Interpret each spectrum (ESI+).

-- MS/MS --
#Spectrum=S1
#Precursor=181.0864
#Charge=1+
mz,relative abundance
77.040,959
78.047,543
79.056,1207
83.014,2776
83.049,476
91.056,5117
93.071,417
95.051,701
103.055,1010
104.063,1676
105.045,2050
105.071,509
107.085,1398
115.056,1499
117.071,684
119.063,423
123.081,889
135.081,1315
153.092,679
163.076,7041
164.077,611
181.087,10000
Likely formula C10H12O3 ([M+H]+, ion C10H13O3+). (p = 0.94). tR 198 s.
Peak assignments: 79.056 C6H7+ (C4H6O3 lost) | 83.014 C4H3O2+ (C6H10O lost) | 83.049 C5H7O+ (C5H6O2 lost) | 91.056 C7H7+ (C3H6O3 lost) | 93.071 C7H9+ (C3H4O3 lost) | 95.051 C6H7O+ (C4H6O2 lost) | 103.055 C8H7+ (C2H6O3 lost) | 104.063 C8H8+• | 107.085 C8H11+ (C2H2O3 lost) | 115.056 C9H7+ (CH6O3 lost) | 117.071 C9H9+ (CH2O2 + H2O lost) | 135.081 C9H11O+ (CH2O2 lost) | 153.092 C9H13O2+ (CO lost) | 163.076 C10H11O2+ (H2O lost) | 181.087 precursor
Possible structures for C10H12O3 [M+H]+ (probability): desmethylnectriapyrone, CC=C(C)c1cc(O)c(C)c(=O)o1: 21% | 6-ethyl-2,4-dihydroxy-3-methylbenzaldehyde, CCc1cc(O)c(C)c(O)c1C=O: 5% | not listed: 74%

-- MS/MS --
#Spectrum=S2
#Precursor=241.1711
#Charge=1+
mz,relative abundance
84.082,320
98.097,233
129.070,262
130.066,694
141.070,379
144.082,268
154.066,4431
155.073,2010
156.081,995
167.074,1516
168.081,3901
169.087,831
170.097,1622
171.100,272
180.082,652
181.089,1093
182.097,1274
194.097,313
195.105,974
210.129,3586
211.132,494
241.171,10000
Level 2: Festuclavine | C16H20N2 | [M+H]+ | CC1CC2c3cccc4[nH]cc(c34)CC2N(C)C1. Belongs to Alkaloids and derivatives / Ergoline and derivatives. tR 176 s.
Peak assignments: 84.082 C5H10N+ tetrahydropyridinium (piperidine type) | 98.097 C6H12N+ (C10H9N lost) | 129.070 C10H9+ (C6H12N2 lost) | 130.066 C9H8N+ indolylmethyl (quinolinium) | 141.070 C11H9+ (C5H12N2 lost) | 154.066 C11H8N+ (C5H13N lost) | 155.073 C11H9N+• | 156.081 C11H10N+ (C5H11N lost) | 167.074 C12H9N+• | 168.081 C12H10N+ (C4H11N lost) | 170.097 C12H12N+ (C4H9N lost) | 181.089 C13H11N+• | 182.097 C13H12N+ (C3H9N lost) | 195.105 C14H13N+• | 210.129 C15H16N+ (CH5N lost) | 241.171 precursor

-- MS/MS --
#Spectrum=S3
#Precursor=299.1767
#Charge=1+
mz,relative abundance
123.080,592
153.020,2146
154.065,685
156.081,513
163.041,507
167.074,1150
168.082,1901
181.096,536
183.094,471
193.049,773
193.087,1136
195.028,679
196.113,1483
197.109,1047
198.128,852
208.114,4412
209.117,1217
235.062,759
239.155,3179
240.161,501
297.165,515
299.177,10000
Composition C18H23N2O2+; not identified further. Likely class: Ergoline and derivatives. (p = 1.00). tR 172 s.
Peak assignments: 154.065 C11H8N+ (C7H15NO2 lost) | 156.081 C11H10N+ (C7H13NO2 lost) | 167.074 C12H9N+• | 168.082 C12H10N+ (C6H13NO2 lost) | 196.113 C14H14N+ (C4H9NO2 lost) | 198.128 C14H16N+ (C4H7NO2 lost) | 208.114 C15H14N+ (C3H9NO2 lost) | 239.155 C16H19N2+ (C2H4O2 lost) | 299.177 precursor

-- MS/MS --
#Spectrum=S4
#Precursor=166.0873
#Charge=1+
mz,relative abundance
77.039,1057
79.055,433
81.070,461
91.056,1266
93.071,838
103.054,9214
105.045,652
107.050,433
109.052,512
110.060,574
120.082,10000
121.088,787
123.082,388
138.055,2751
[M+H]+ of Phenylalanine (C9H11NO2); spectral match. NC(Cc1ccccc1)C(=O)O. Belongs to Organic acids and derivatives > Carboxylic acids and derivatives. tR 31 s.
Peak assignments: 79.055 C6H7+ (*c1ccccc1) | 93.071 C7H9+ (*Cc1ccccc1) | 103.054 C8H7+ (CH5NO2 lost) | 120.082 C8H10N+ phenylalanine immonium

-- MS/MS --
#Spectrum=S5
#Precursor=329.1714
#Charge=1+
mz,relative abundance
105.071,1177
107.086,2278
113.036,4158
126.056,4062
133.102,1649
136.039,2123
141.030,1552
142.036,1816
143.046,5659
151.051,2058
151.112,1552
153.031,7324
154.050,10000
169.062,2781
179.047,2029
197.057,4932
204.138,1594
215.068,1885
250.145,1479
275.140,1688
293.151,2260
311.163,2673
Best ion formula, uncertain: C15H25N2O6+. (p = 0.53). tR 198 s.
Peak assignments: 105.071 C8H9+ | 107.086 C8H11+ | 113.036 C4H5N2O2+ | 126.056 C6H8NO2+ | 133.102 C10H13+ (C5H12N2O6 lost) | 136.039 C7H6NO2+ (C8H19NO4 lost) | 141.030 C5H5N2O3+ (C10H20O3 lost) | 142.036 C2H8NO6+ (C13H17N lost) | 143.046 C5H7N2O3+ (C10H18O3 lost) | 151.051 C7H7N2O2+ (C8H18O4 lost) | 151.112 C10H15O+ (C5H10N2O5 lost) | 153.031 C6H5N2O3+ (C9H20O3 lost) | 154.050 C7H8NO3+ (C8H17NO3 lost) | 169.062 C7H9N2O3+ (C8H16O3 lost) | 179.047 C8H7N2O3+ (C7H18O3 lost) | 197.057 C8H9N2O4+ (C7H16O2 lost) | 204.138 C13H18NO+ (C2H7NO5 lost) | 215.068 C8H11N2O5+ (C7H14O lost) | 250.145 C14H20NO3+ (CH5NO3 lost) | 275.140 C15H19N2O3+ (3 H2O lost) | 293.151 C15H21N2O4+ (2 H2O lost) | 311.163 C15H23N2O5+ (H2O lost)

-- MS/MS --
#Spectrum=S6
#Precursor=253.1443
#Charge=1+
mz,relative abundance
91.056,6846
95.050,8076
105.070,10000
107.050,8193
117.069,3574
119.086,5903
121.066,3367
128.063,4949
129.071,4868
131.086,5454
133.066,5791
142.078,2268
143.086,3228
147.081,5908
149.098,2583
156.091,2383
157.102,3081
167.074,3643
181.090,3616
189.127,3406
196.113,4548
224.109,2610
Likely formula C14H20O4 ([M+H]+, ion C14H21O4+). (p = 0.92). tR 159 s.
Peak assignments: 95.050 C6H7O+ (C8H14O3 lost) | 105.070 C8H9+ (C6H12O4 lost) | 107.050 C7H7O+ (C7H14O3 lost) | 117.069 C9H9+ (C5H12O4 lost) | 119.086 C9H11+ (C5H10O4 lost) | 121.066 C8H9O+ (C6H12O3 lost) | 128.063 C10H8+• | 129.071 C10H9+ (C4H12O4 lost) | 131.086 C10H11+ (C4H10O4 lost) | 133.066 C9H9O+ (C5H12O3 lost) | 142.078 C11H10+• | 143.086 C11H11+ (C3H10O4 lost) | 147.081 C10H11O+ (C4H10O3 lost) | 157.102 C12H13+ (C2H8O4 lost)
Possible structures for C14H20O4 [M+H]+ (probability): Frequentin, CCCC=CC=CC1CC(O)C(O)C(=O)C1C=O: 8% | Colletotricone A, CCCC=CC1C=CC(=O)C(O)C1C(=O)C(C)O: 5% | not listed: 87%

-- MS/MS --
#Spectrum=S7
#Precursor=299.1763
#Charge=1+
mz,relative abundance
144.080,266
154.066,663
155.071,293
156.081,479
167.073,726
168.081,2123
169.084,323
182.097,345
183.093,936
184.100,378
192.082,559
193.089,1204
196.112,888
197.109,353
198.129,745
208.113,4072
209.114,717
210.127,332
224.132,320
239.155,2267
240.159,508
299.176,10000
[M+H]+ of Roquefortine A (C18H22N2O2); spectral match. c12cccc3c1c(c[nH]2)CC1C3C(OC(C)=O)C(C)CN1C. Belongs to Alkaloids and derivatives > Ergoline and derivatives. tR 168 s.
Peak assignments: 154.066 C11H8N+ (C7H15NO2 lost) | 156.081 C11H10N+ (C7H13NO2 lost) | 167.073 C12H9N+• | 168.081 C12H10N+ (C6H13NO2 lost) | 182.097 C13H12N+ (C5H11NO2 lost) | 183.093 C12H11N2+ (C6H12O2 lost) | 193.089 C14H11N+• | 196.112 C14H14N+ (C4H9NO2 lost) | 197.109 C13H13N2+ (C5H10O2 lost) | 198.129 C14H16N+ (C4H7NO2 lost) | 208.113 C15H14N+ (C3H9NO2 lost) | 239.155 C16H19N2+ (*C1C(C)CN(C)C2Cc3c[nH]c4cccc(c34)C12) | 299.176 precursor

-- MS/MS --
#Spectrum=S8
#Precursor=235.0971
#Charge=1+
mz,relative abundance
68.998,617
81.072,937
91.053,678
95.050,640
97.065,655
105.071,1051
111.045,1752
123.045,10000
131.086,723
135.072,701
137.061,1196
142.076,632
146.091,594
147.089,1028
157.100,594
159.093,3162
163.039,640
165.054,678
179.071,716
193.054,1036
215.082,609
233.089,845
Composition C13H15O4+; not identified further. (p = 0.92). tR 176 s.
Peak assignments: 68.998 C3HO2+ (C10H14O2 lost) | 95.050 C6H7O+ (C7H8O3 lost) | 97.065 C6H9O+ (C7H6O3 lost) | 105.071 C8H9+ (C5H6O4 lost) | 111.045 C6H7O2+ (C7H8O2 lost) | 131.086 C10H11+ (C3H4O4 lost) | 163.039 C9H7O3+ (C4H8O lost) | 165.054 C9H9O3+ (C4H6O lost) | 179.071 C10H11O3+ (C3H4O lost)

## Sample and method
Organism or sample type: Acrodontium salmoneum
Acquired on: impact HD
Preparation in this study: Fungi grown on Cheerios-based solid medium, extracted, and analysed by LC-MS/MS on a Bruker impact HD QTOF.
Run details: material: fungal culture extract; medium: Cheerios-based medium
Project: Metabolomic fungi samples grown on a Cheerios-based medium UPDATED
